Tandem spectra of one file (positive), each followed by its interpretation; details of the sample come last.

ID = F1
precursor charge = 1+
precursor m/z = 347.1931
72.0811 : 73 "C4H10N+"
74.0603 : 18 "C3H8NO+"
84.0809 : 20 "C5H10N+"
86.0965 : 100 "C5H12N+"
106.0499 : 21 "C3H8NO3+"
133.0609 : 21 "C4H9N2O3+"
147.0766 : 23 "C5H11N2O3+"
173.1286 : 27 "C8H17N2O2+"
187.1442 : 76 "C9H19N2O2+"
215.1393 : 39 "C10H19N2O3+"
Call: Ion C14H27N4O6+, likely [M+H]+ of C14H26N4O6; structure open. Elutes at 0.4 min.

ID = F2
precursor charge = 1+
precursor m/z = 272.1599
70.0655 : 100 "C4H8N+"
72.0811 : 67 "C4H10N+"
84.0809 : 59 "C5H10N+"
86.0966 : 64 "C5H12N+"
116.0705 : 21 "C5H10NO2+"
127.0867 : 40 "C6H11N2O+"
129.1023 : 30 "C6H13N2O+"
130.0865 : 22 "C6H12NO2+"
155.0818 : 20 "C7H11N2O2+"
173.0924 : 27 "C7H13N2O3+ loss of C5H9NO"
Call: Ion C12H22N3O4+, likely [M+H]+ of C12H21N3O4; structure open. Elutes at 0.4 min.

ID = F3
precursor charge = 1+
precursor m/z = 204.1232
86.0966 : 100 "C5H12N+"
87.0999 : 12
98.0966 : 8 "C6H12N+"
102.0551 : 10 "C4H8NO2+"
130.0500 : 11 "C5H8NO3+ loss of C4H10O"
132.1020 : 61 "C6H14NO2+ loss of C3H4O2"
133.1057 : 9
144.0656 : 9 "C6H10NO3+ loss of C3H8O"
157.1337 : 17
158.1178 : 86 "C8H16NO2+ loss of CH2O2"
Call: The ion is C9H18NO4+. Elutes at 0.5 min.

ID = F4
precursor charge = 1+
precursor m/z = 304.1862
70.0655 : 13 "C4H8N+"
72.0811 : 17 "C4H10N+"
84.0810 : 11 "C5H10N+"
86.0966 : 100 "C5H12N+"
110.0714 : 14 "C5H8N3+"
143.1180 : 42 "C7H15N2O+"
157.1338 : 64 "C8H17N2O+"
185.1285 : 14 "C9H17N2O2+"
187.1442 : 19 "C9H19N2O2+"
201.1236 : 9 "C9H17N2O3+"
Call: Ion C13H26N3O5+, likely [M+H]+ of C13H25N3O5; structure open. Likely class: Polypeptides. Elutes at 0.5 min.
Possible structures for C13H25N3O5 [M+H]+ (probability): Ile-Ala-Thr, CCC(C)C(N)C(=O)NC(C)C(=O)NC(C(=O)O)C(C)O, p=0.24; Leu-Ala-Thr, CC(C)CC(N)C(=O)NC(C)C(=O)NC(C(=O)O)C(C)O, p=0.06; none of these, p=0.70

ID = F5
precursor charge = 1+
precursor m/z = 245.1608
70.0655 : 27 "C4H8N+"
72.0811 : 16 "C4H10N+"
86.0966 : 25
115.0867 : 18 "C5H11N2O+"
116.0707 : 21 "C5H10NO2+"
158.0926 : 37 "C6H12N3O2+ loss of C4H9NO"
175.1193 : 29 "C6H15N4O2+ loss of C4H6O"
186.1127 : 32 "C9H16NO3+ loss of CH5N3"
228.1357 : 23 "C10H18N3O3+ loss of NH3"
245.1614 : 100 "C10H21N4O3+ precursor"
Call: Tentative: C4:0 N-Acyl Arginine (C10H20N4O3, [M+H]+), CCCC(=O)NC(CCCN=C(N)N)C(=O)O, or a close isomer. Elutes at 0.4 min.

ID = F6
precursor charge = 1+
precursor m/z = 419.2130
70.0655 : 22 "C4H8N+"
72.0811 : 56 "C4H10N+"
74.0604 : 22 "C3H8NO+"
84.0445 : 18 "C4H6NO+"
84.0809 : 20 "C5H10N+"
86.0966 : 100 "C5H12N+"
102.0550 : 17 "C4H8NO2+"
110.0714 : 27 "C5H8N3+"
201.0870 : 20 "C8H13N2O4+"
201.1232 : 17 "C9H17N2O3+"
Call: Ion C17H31N4O8+, likely [M+H]+ of C17H30N4O8; structure open. Elutes at 0.5 min.

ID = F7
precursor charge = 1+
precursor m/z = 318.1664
72.0811 : 70 "C4H10N+"
84.0445 : 16 "C4H6NO+"
84.0809 : 18 "C5H10N+"
86.0966 : 100 "C5H12N+"
143.1181 : 18 "C7H15N2O+"
147.0766 : 17 "C5H11N2O3+"
157.1338 : 30 "C8H17N2O+"
201.0870 : 18 "C8H13N2O4+"
201.1234 : 29 "C9H17N2O3+"
229.1184 : 17 "C10H17N2O4+ loss of C3H7NO2"
Call: Ion C13H24N3O6+, likely [M+H]+ of C13H23N3O6; structure open. Elutes at 0.4 min.

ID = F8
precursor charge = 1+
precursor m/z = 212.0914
84.0810 : 100 "C5H10N+"
86.0966 : 50
120.0809 : 65 "C8H10N+ loss of C2H4O4"
126.0551 : 45 "C6H8NO2+ loss of C4H6O2"
129.1022 : 58
130.0864 : 49 "C6H12NO2+ loss of C4H2O2"
136.0758 : 69 "C8H10NO+ loss of C2H4O3"
147.1129 : 42
152.0706 : 49 "C8H10NO2+ loss of C2H4O2"
212.0908 : 85 "C10H14NO4+ precursor"
Call: The ion is C10H14NO4+. Elutes at 0.4 min.

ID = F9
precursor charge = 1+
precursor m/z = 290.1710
72.0811 : 54 "C4H10N+"
74.0604 : 14 "C3H8NO+"
84.0810 : 22 "C5H10N+"
86.0966 : 100 "C5H12N+"
118.0863 : 16 "C5H12NO2+"
129.1023 : 18 "C6H13N2O+"
157.1337 : 77 "C8H17N2O+"
159.0279 : 31 "C4H5N3O4+•"
173.1286 : 22 "C8H17N2O2+"
185.1286 : 17 "C9H17N2O2+"
Call: Ion C12H24N3O5+, likely [M+H]+ of C12H23N3O5; structure open. Elutes at 0.4 min.
Possible structures for C12H23N3O5 [M+H]+ (probability): Leu-Ala-Ser, CC(C)CC(N)C(=O)NC(C)C(=O)NC(CO)C(=O)O, p=0.15; none of these, p=0.85

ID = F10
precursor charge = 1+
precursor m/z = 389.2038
72.0811 : 32 "C4H10N+"
84.0445 : 21 "C4H6NO+"
84.0809 : 19 "C5H10N+"
86.0965 : 100 "C5H12N+"
102.0550 : 18 "C4H8NO2+"
130.0501 : 20 "C5H8NO3+"
148.0606 : 29 "C5H10NO4+"
196.1446 : 20 "C10H18N3O+"
197.1288 : 25 "C10H17N2O2+"
215.1393 : 23 "C10H19N2O3+"
Call: Ion C16H29N4O7+, likely [M+H]+ of C16H28N4O7; structure open. Elutes at 0.4 min.

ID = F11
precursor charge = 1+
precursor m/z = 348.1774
72.0811 : 34 "C4H10N+"
74.0604 : 19 "C3H8NO+"
84.0446 : 14 "C4H6NO+"
84.0810 : 15 "C5H10N+"
86.0966 : 100 "C5H12N+"
106.0500 : 20 "C3H8NO3+"
173.1287 : 19 "C8H17N2O2+"
187.1443 : 57 "C9H19N2O2+"
197.1288 : 15 "C10H17N2O2+"
215.1395 : 32 "C10H19N2O3+"
Call: Ion C14H26N3O7+, likely [M+H]+ of C14H25N3O7; structure open. Elutes at 0.4 min.
Possible structures for C14H25N3O7 [M+H]+ (probability): Ile-Thr-Asp, CCC(C)C(N)C(=O)NC(C(=O)NC(CC(=O)O)C(=O)O)C(C)O, p=0.10; Leu-Thr-Asp, CC(C)CC(N)C(=O)NC(C(=O)NC(CC(=O)O)C(=O)O)C(C)O, p=0.07; none of these, p=0.83

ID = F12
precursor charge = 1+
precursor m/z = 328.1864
70.0655 : 99 "C4H8N+"
86.0601 : 37 "C4H8NO+"
120.0809 : 67 "C8H10N+"
132.0809 : 45 "C9H10N+"
166.0865 : 55 "C9H12NO2+"
231.1342 : 100 "C10H19N2O4+ loss of C5H7NO"
264.1229 : 53 "C14H18NO4+ loss of CH8N2O"
292.1178 : 66
310.1281 : 96
328.1867 : 52 "C15H26N3O5+ precursor"
Call: Ion C15H26N3O5+, likely [M+H]+ of C15H25N3O5; structure open. Elutes at 0.5 min.
Possible structures for C15H25N3O5 [M+H]+ (probability): CC(C)C(NC(=O)C1CC(O)CN1C(=O)C1CCCN1)C(=O)O (in silico), p=0.15; none of these, p=0.85
